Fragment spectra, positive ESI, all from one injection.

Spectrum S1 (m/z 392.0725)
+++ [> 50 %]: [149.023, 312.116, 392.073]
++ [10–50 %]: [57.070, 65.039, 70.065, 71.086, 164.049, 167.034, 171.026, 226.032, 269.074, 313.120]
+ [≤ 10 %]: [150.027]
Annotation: Ion C17H18N3O4S2+, likely [M+H]+ of C17H17N3O4S2; structure open. Class: Benzothiazepines. Confidence 0.92. Retention 293 s.
Structure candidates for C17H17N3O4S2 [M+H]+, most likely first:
  O=S(=O)(O)Oc1ccc2c(c1)Sc1ccccc1C(N1CCNCC1)=N2 (in silico) 0.19
  something else 0.81
Peak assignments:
  392.073 C17H18N3O4S2+ (precursor)
  312.116 C17H18N3OS+ loss of SO3
  269.074 C15H13N2OS+ loss of C2H5NO3S
  167.034 C8H7O4+
  149.023 C8H5O3+
  71.086 C5H11+
  70.065 C4H8N+
  65.039 C5H5+
  57.070 C4H9+

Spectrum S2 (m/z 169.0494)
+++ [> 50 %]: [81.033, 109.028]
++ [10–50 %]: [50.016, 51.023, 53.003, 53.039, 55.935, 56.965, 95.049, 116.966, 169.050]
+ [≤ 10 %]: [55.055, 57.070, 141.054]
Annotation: The ion is C8H9O4+. Class: Phenols. Confidence 1.00. Retention 312 s.
Peak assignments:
  169.050 C8H9O4+ (precursor)
  141.054 C7H9O3+ loss of CO
  109.028 C6H5O2+ loss of C2H4O2
  95.049 C6H7O+ loss of C2H2O3
  81.033 C5H5O+ loss of C3H4O3
  55.055 C4H7+ loss of C4H2O4
  53.039 C4H5+ loss of C4H4O4
  53.003 C3HO+ loss of C5H8O3
  51.023 C4H3+ loss of C4H6O4
  50.016 C4H2+•

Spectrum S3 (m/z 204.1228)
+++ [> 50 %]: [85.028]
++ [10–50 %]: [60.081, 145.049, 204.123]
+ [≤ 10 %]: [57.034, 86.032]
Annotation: Putatively Acetylcarnitine (C9H17NO4, [M+H]+): C(C(=O)[O-])C(C[N+](C)(C)C)OC(C)=O In shorthand, CAR 2:0. (Fatty Acyls). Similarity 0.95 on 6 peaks. Retention 102 s.
Peak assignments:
  204.123 C9H18NO4+ (precursor)
  145.049 C6H9O4+ loss of C3H9N
  85.028 C4H5O2+ acylcarnitine marker
  60.081 C3H10N+ protonated trimethylamine
  57.034 C3H5O+ loss of C6H13NO3

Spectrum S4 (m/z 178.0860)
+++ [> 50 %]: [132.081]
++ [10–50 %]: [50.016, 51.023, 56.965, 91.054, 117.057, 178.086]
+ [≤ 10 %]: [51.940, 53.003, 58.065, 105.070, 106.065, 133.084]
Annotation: Ion C10H12NO2+, likely [M+H]+ of C10H11NO2; structure open. Confidence 0.96. Retention 406 s.
Peak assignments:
  178.086 C10H12NO2+ (precursor)
  132.081 C9H10N+ loss of CH2O2
  117.057 C8H7N+•
  105.070 C8H9+ loss of C2H3NO2
  91.054 C7H7+ loss of C3H5NO2
  58.065 C3H8N+ loss of C7H4O2
  51.023 C4H3+ loss of C6H9NO2
  50.016 C4H2+•

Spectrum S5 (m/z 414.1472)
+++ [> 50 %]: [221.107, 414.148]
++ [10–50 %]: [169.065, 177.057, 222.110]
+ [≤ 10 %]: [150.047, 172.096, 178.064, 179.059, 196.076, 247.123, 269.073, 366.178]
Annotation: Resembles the [M+H]+ spectrum of Quetiapine Sulfoxide (O=S1c2ccccc2N=C(N2CCN(CCOCCO)CC2)c2ccccc21, m/z 400.1689); the precursor differs by +O -H2. Likely C21H23N3O4S, observed as [M+H]+. Reads as CH2 oxidized to a carbonyl. The link is tentative. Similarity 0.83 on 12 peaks. Retention 405 s.
Peak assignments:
  414.148 C21H24N3O4S+ (precursor)
  247.123 C17H15N2+ loss of C4H9NO4S
  221.107 C15H13N2+ loss of C6H11NO4S
  172.096 C8H14NO3+

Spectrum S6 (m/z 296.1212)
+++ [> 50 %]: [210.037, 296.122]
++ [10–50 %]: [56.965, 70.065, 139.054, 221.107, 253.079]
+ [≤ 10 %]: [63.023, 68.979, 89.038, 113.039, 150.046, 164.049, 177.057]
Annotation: c1ccc2c(c1)N=C(N1CCNCC1)c1ccccc1S2 or a close isomer (C17H17N3S, [M+H]+). Class: Benzothiazepines. Confidence 1.00. Retention 398 s.
Structure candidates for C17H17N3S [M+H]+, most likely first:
  c1ccc2c(c1)N=C(N1CCNCC1)c1ccccc1S2 0.47
  something else 0.53
Peak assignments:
  296.122 C17H18N3S+ (precursor)
  253.079 C15H13N2S+ loss of C2H5N
  221.107 C15H13N2+ loss of C2H5NS
  210.037 C13H8NS+ loss of C4H10N2
  177.057 C13H7N+•
  139.054 C11H7+ loss of C6H11N3S
  113.039 C9H5+ loss of C8H13N3S
  89.038 C7H5+
  70.065 C4H8N+
  68.979 C3HS+
  63.023 C5H3+

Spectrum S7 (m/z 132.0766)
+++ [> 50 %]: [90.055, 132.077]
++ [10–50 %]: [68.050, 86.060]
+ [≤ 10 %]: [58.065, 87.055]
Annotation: [M+H]+ of Creatine (C4H9N3O2); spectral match. CN(CC(=O)O)C(=N)N No standard was run, so an isomer is possible. (Organic acids and derivatives > Carboxylic acids and derivatives). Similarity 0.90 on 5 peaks. Retention 75 s.
Peak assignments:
  132.077 C4H10N3O2+ (precursor)
  90.055 C3H8NO2+ loss of CH2N2
  87.055 C3H7N2O+ loss of CH3NO
  58.065 C3H8N+ loss of CH2N2O2

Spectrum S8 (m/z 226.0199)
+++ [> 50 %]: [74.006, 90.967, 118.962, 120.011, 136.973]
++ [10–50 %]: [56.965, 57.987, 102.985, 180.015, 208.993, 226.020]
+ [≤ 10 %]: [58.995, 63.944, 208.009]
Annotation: Ion C6H12NO4S2+, likely [M+H]+ of C6H11NO4S2; structure open. Class: Carboxylic acids and derivatives. Confidence 1.00. Retention 107 s.
Structure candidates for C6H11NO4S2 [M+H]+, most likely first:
  2-amino-3-(2-carboxyethyldisulfanyl)propanoic acid, NC(CSSCCC(=O)O)C(=O)O (in silico) 0.21
  2-amino-3-(1-carboxyethyldisulfanyl)propanoic acid, CC(SSCC(N)C(=O)O)C(=O)O 0.04
  something else 0.75
Peak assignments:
  226.020 C6H12NO4S2+ (precursor)
  208.993 C6H9O4S2+ loss of NH3
  208.009 C6H10NO3S2+ loss of H2O
  180.015 C5H10NO2S2+ loss of CH2O2
  136.973 C3H5O2S2+ loss of C3H7NO2
  120.011 C3H6NO2S+ loss of C3H6O2S
  118.962 C3H3OS2+ loss of C3H9NO3
  102.985 C3H3O2S+ loss of C3H9NO2S
  90.967 C2H3S2+ loss of C4H9NO4
  74.006 C2H4NS+ loss of C4H8O4S
  58.995 C2H3S+ loss of C4H9NO4S

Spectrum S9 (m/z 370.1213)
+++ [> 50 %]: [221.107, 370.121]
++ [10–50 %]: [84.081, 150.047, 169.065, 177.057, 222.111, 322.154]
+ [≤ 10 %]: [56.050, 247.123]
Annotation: Ion C19H20N3O3S+, likely [M+H]+ of C19H19N3O3S; structure open. Confidence 0.80. Retention 394 s.
Peak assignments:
  370.121 C19H20N3O3S+ (precursor)
  322.154 C19H20N3O2+ loss of OS
  221.107 C15H13N2+ loss of C4H7NO3S
  84.081 C5H10N+
  56.050 C3H6N+

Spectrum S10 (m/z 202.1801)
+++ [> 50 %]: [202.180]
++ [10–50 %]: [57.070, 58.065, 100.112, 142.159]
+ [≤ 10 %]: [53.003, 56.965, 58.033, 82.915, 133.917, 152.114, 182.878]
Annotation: The ion is C11H24NO2+. Confidence 0.97. Retention 341 s.
Peak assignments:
  202.180 C11H24NO2+ (precursor)
  142.159 C9H20N+ loss of C2H4O2
  100.112 C6H14N+ loss of C5H10O2
  58.065 C3H8N+ loss of C8H16O2
  57.070 C4H9+ loss of C7H15NO2
  53.003 C3HO+ loss of C8H23NO

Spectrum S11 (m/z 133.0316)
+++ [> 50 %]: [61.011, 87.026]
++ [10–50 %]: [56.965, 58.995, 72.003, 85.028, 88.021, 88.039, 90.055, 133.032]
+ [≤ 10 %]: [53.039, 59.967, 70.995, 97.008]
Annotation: The ion is C5H9O2S+. This ion alone may not settle the call. Confidence 0.98. Retention 81 s.
Peak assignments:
  133.032 C5H9O2S+ (precursor)
  87.026 C4H7S+ loss of CH2O2
  85.028 C4H5O2+ loss of CH4S
  70.995 C3H3S+ loss of C2H6O2
  61.011 C2H5S+ loss of C3H4O2
  58.995 C2H3S+ loss of C3H6O2
  53.039 C4H5+ loss of CH4O2S

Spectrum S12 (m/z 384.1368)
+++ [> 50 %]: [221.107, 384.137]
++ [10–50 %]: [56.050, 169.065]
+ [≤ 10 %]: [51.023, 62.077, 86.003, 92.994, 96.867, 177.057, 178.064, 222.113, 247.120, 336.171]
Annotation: The ion is C20H22N3O3S+. Confidence 0.91. Retention 434 s.
Peak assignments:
  384.137 C20H22N3O3S+ (precursor)
  336.171 C20H22N3O2+ loss of OS
  221.107 C15H13N2+ loss of C5H9NO3S
  177.057 C7H13O3S+
  56.050 C3H6N+

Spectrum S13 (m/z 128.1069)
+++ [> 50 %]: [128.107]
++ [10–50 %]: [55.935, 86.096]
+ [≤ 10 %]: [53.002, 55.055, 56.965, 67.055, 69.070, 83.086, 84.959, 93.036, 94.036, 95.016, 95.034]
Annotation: Ion C7H14NO+, likely [M+H]+ of C7H13NO; structure open. Confidence 0.97. Retention 364 s.
Structure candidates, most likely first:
  1-acetylpiperidine, CC(=O)N1CCCCC1 as [M+H]+ 0.29
  3-Amino-5-methylhexanoic acid, CC(C)CC(N)CC(=O)O as [M+H-H2O]+ 0.10
  something else 0.61
Peak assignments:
  128.107 C7H14NO+ (precursor)
  86.096 C5H12N+ loss of C2H2O
  83.086 C6H11+ loss of CH3NO
  69.070 C5H9+ loss of C2H5NO
  67.055 C5H7+ loss of C2H7NO
  55.055 C4H7+ loss of C3H7NO
  53.002 C3HO+ loss of C4H13N

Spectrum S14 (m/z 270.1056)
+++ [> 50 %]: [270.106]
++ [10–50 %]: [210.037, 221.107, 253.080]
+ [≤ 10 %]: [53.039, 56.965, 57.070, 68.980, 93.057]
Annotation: Ion formula probably C15H16N3S+. Confidence 0.72. Retention 333 s.
Peak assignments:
  270.106 C15H16N3S+ (precursor)
  253.080 C15H13N2S+ loss of NH3
  221.107 C15H13N2+ loss of H3NS
  210.037 C13H8NS+ loss of C2H8N2
  93.057 C6H7N+•
  68.980 C3HS+
  57.070 C4H9+
  53.039 C4H5+

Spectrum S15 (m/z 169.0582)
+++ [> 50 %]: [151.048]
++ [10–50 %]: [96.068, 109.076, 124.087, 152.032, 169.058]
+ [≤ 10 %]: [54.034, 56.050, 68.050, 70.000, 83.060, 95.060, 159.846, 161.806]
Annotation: Glutamine, NC(=O)CCC(N)C(=O)O; C5H10N2O3, [M+Na]+. No standard was run. Class: Carboxylic acids and derivatives. Confidence 0.90. Retention 72 s.
Structure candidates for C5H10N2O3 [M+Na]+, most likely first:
  Glutamine, NC(=O)CCC(N)C(=O)O 0.90
  something else 0.10
Peak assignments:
  169.058 C5H10N2NaO3+ (precursor)
  152.032 C5H7NNaO3+ loss of NH3
  151.048 C5H8N2NaO2+ loss of H2O
  95.060 C5H7N2+ loss of H3NaO3
  83.060 C4H7N2+ loss of CH3NaO3
  68.050 C4H6N+ loss of CH4NNaO3
  56.050 C3H6N+ loss of C2H4NNaO3

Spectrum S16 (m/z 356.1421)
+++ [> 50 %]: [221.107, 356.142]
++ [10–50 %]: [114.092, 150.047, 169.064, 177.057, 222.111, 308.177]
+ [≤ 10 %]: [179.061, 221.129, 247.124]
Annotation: Ion C19H22N3O2S+, likely [M+H]+ of C19H21N3O2S; structure open. Class: Benzothiazepines. Confidence 0.94. Retention 391 s.
Structure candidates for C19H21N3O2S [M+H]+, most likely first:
  O=S1c2ccccc2N=C(N2CCN(CCO)CC2)c2ccccc21 (in silico) 0.22
  something else 0.78
Peak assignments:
  356.142 C19H22N3O2S+ (precursor)
  308.177 C19H22N3O+ loss of OS
  247.124 C17H15N2+ loss of C2H7NO2S
  221.107 C15H13N2+ loss of C4H9NO2S
  169.064 C12H9O+ loss of C7H13N3OS
  114.092 C6H12NO+

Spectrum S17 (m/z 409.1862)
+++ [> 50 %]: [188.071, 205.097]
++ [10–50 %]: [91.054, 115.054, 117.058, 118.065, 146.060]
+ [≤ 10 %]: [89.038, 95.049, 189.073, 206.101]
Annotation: The ion is C22H25N4O4+. Class: Indoles and derivatives. Confidence 1.00. Retention 271 s.
Peak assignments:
  205.097 C11H13N2O2+
  188.071 C11H10NO2+
  146.060 C9H8NO+
  118.065 C8H8N+
  117.058 C8H7N+•
  115.054 C9H7+
  95.049 C6H7O+
  91.054 C7H7+

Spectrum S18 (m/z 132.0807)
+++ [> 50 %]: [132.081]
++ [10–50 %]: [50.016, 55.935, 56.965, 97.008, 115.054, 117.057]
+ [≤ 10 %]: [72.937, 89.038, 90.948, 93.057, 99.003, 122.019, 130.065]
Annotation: The ion is C9H10N+. Confidence 1.00. Retention 270 s.
Peak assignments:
  132.081 C9H10N+ (precursor)
  117.057 C8H7N+•
  115.054 C9H7+ loss of NH3
  93.057 C6H7N+•
  89.038 C7H5+ loss of C2H5N
  50.016 C4H2+•

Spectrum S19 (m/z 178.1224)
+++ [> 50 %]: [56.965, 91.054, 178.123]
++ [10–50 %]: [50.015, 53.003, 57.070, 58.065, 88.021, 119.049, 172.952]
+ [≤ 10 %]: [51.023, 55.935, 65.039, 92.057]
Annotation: The ion is C11H16NO+. Confidence 0.93. Retention 239 s.
Structure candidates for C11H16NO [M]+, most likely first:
  trimethyl(phenacyl)azanium, C[N+](C)(C)CC(=O)c1ccccc1 0.30
  something else 0.70
Peak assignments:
  178.123 C11H16NO+ (precursor)
  119.049 C8H7O+ loss of C3H9N
  91.054 C7H7+ loss of C4H9NO
  65.039 C5H5+ loss of C6H11NO
  58.065 C3H8N+ loss of C8H8O
  57.070 C4H9+ loss of C7H7NO
  53.003 C3HO+ loss of C8H15N
  51.023 C4H3+ loss of C7H13NO
  50.015 C4H2+•

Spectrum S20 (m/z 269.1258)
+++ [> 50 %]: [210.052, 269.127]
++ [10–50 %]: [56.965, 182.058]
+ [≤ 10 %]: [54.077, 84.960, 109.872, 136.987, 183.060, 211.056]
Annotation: The ion is C14H18N2NaO2+. This ion alone may not settle the call. Confidence 0.98. Retention 296 s.
Peak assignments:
  269.127 C14H18N2NaO2+ (precursor)
  210.052 C11H9NNaO2+ loss of C3H9N
  182.058 C10H9NNaO+ loss of C4H9NO

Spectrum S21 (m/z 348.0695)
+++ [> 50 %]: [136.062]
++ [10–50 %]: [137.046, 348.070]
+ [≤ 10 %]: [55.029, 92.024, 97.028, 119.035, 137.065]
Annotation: [M+H]+, C10H14N5O7P, n1cn(C2OC(COP(=O)(O)O)C(O)C2O)c2ncnc(N)c12, adenosine 5'-monophosphate [level 2] Could also be 3'-AMP (Nc1ncnc2c1ncn2C1OC(CO)C(OP(=O)(O)O)C1O). Compound class: Nucleosides, nucleotides, and analogues > Purine nucleotides. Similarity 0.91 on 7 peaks. Retention 100 s.
Peak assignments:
  348.070 C10H15N5O7P+ (precursor)
  137.046 C5H5N4O+
  136.062 C5H6N5+
  119.035 C5H3N4+
  97.028 C5H5O2+
  92.024 C4H2N3+

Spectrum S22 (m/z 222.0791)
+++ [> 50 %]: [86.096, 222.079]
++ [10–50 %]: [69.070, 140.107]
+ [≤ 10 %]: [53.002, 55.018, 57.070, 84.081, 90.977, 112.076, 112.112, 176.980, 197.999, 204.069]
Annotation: Ion C8H16NO4S+, likely [M+H]+ of C8H15NO4S; structure open. Confidence 0.95. Retention 229 s.
Structure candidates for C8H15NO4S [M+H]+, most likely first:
  O=C(CCS(=O)(=O)O)N1CCCCC1 (in silico) 0.18
  something else 0.82
Peak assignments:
  222.079 C8H16NO4S+ (precursor)
  204.069 C8H14NO3S+ loss of H2O
  140.107 C8H14NO+ loss of H2O3S
  112.112 C7H14N+ loss of CH2O4S
  112.076 C6H10NO+ loss of C2H6O3S
  86.096 C5H12N+ loss of C3H4O4S
  84.081 C5H10N+ loss of C3H6O4S
  69.070 C5H9+ loss of C3H7NO4S
  57.070 C4H9+ loss of C4H7NO4S
  55.018 C3H3O+ loss of C5H13NO3S
  53.002 C3HO+ loss of C5H15NO3S

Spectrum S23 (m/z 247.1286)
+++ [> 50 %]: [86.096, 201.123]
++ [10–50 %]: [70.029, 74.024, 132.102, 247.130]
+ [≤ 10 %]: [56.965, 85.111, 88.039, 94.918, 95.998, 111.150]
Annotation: Ion C10H19N2O5+, likely [M+H]+ of C10H18N2O5; structure open. Confidence 0.99. Retention 240 s.
Structure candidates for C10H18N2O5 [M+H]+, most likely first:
  beta-Aspartylleucine, CC(C)CC(NC(=O)CC(N)C(=O)O)C(=O)O 0.43
  Asp-Ile, CCC(C)C(NC(=O)C(N)CC(=O)O)C(=O)O 0.03
  something else 0.54
Peak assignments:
  247.130 C10H19N2O5+ (precursor)
  201.123 C9H17N2O3+ loss of CH2O2
  132.102 C6H14NO2+ loss of C4H5NO3
  88.039 C3H6NO2+ loss of C7H13NO3
  86.096 C5H12N+ loss of C5H7NO5
  74.024 C2H4NO2+ loss of C8H15NO3
  70.029 C3H4NO+ loss of C7H15NO4

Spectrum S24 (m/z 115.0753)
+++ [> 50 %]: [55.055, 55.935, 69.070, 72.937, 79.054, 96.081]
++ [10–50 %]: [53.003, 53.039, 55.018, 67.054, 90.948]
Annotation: Ion C6H11O2+, likely [M+H]+ of C6H10O2; structure open. Confidence 0.99. Retention 306 s.
Structure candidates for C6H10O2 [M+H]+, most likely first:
  Caprolactone, O=C1CCCCCO1 0.11
  5-hexenoic acid, C=CCCCC(=O)O 0.06
  5-Hexanolide, CC1CCCC(=O)O1 0.05
  Gamma-Caprolactone, CCC1CCC(=O)O1 0.03
  Hexane-2,5-dione, CC(=O)CCC(C)=O 0.03
  something else 0.72
Peak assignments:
  79.054 C6H7+ loss of 2 H2O
  69.070 C5H9+ loss of CH2O2
  67.054 C5H7+ loss of CH4O2
  55.055 C4H7+ loss of C2H4O2
  55.018 C3H3O+ loss of C3H8O
  53.039 C4H5+ loss of C2H6O2
  53.003 C3HO+ loss of C3H10O

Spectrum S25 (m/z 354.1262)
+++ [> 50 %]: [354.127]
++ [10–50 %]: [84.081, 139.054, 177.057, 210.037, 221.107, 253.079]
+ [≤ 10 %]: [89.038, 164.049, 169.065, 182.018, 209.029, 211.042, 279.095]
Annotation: Ion C19H20N3O2S+, likely [M+H]+ of C19H19N3O2S; structure open. Class: Benzothiazepines. Confidence 0.98. Retention 435 s.
Structure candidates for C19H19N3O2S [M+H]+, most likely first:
  O=C(O)CN1CCN(C2=Nc3ccccc3Sc3ccccc32)CC1 (in silico) 0.19
  something else 0.81
Peak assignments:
  354.127 C19H20N3O2S+ (precursor)
  279.095 C17H15N2S+ loss of C2H5NO2
  253.079 C15H13N2S+ loss of C4H7NO2
  221.107 C15H13N2+ loss of C4H7NO2S
  210.037 C13H8NS+ loss of C6H12N2O2
  209.029 C13H7NS+•
  169.065 C12H9O+ loss of C7H11N3OS
  89.038 C7H5+
  84.081 C5H10N+

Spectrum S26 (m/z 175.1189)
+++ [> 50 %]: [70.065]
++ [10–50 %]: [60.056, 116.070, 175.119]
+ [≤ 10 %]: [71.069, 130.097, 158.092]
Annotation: C6H14N4O2, seen as [M+H]+. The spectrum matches Arginine, N=C(N)NCCCC(N)C(=O)O (MSI level 2). No standard was run, so an isomer is possible. Compound class: Carboxylic acids and derivatives. Retention 70 s.
Peak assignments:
  175.119 C6H15N4O2+ (precursor)
  158.092 C6H12N3O2+ loss of NH3
  130.097 C5H12N3O+ loss of CH3NO
  116.070 C5H10NO2+ from *CCCC(N)C(=O)O
  70.065 C4H8N+ loss of C2H7N3O2

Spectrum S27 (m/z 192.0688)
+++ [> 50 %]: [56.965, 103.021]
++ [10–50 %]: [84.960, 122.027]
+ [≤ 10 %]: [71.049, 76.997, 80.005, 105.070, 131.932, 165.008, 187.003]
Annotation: Ion C7H14NO3S+, likely [M+H]+ of C7H13NO3S; structure open. Class: Carboxylic acids and derivatives. Confidence 0.93. Retention 104 s.
Structure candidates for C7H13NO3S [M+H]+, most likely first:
  CC(=O)CCSCC(N)C(=O)O (in silico) 0.20
  NC(CSCC=CCO)C(=O)O (in silico) 0.03
  something else 0.77
Peak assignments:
  122.027 C3H8NO2S+ loss of C4H6O
  103.021 C4H7OS+ loss of C3H7NO2
  71.049 C4H7O+ loss of C3H7NO2S

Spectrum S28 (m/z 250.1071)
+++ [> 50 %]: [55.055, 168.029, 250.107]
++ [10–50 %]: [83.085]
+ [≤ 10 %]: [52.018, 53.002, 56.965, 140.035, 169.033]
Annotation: Ion formula probably C13H16NO4+. Confidence 0.59. Retention 231 s.
Peak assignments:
  250.107 C13H16NO4+ (precursor)
  168.029 C7H6NO4+ loss of C6H10
  140.035 C6H6NO3+ loss of C7H10O
  83.085 C6H11+ loss of C7H5NO4
  55.055 C4H7+ loss of C9H9NO4
  53.002 C3HO+ loss of C10H15NO3
  52.018 C3H2N+ loss of C10H14O4

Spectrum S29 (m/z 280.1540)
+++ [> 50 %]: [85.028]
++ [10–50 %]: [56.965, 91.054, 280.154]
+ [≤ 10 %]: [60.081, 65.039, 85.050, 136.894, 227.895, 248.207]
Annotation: The ion is C15H22NO4+. Class: Fatty Acyls. Confidence 1.00. Retention 345 s.
Peak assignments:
  280.154 C15H22NO4+ (precursor)
  91.054 C7H7+ loss of C8H15NO4
  85.028 C4H5O2+ loss of C11H17NO2
  65.039 C5H5+
  60.081 C3H10N+

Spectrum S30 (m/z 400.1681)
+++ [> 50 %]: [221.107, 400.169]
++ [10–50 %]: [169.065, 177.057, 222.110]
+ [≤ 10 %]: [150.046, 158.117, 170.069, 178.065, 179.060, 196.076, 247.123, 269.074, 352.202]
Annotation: Formula C21H25N3O3S, ion [M+H]+. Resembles Quetiapine Sulfoxide (O=S1c2ccccc2N=C(N2CCN(CCOCCO)CC2)c2ccccc21) but not peak for peak; possibly an isomer. Class: Benzothiazepines. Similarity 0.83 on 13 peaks. Retention 398 s.
Peak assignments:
  400.169 C21H26N3O3S+ (precursor)
  352.202 C21H26N3O2+ loss of OS
  269.074 C15H13N2OS+ loss of C6H13NO2
  247.123 C17H15N2+ loss of C4H11NO3S
  221.107 C15H13N2+ loss of C6H13NO3S
  179.060 C12H7N2+
  158.117 C8H16NO2+

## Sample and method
Organism: Homo sapiens
Instrument: Q Exactive
Clinical group: first episode psychosis
Material: plasma
Study: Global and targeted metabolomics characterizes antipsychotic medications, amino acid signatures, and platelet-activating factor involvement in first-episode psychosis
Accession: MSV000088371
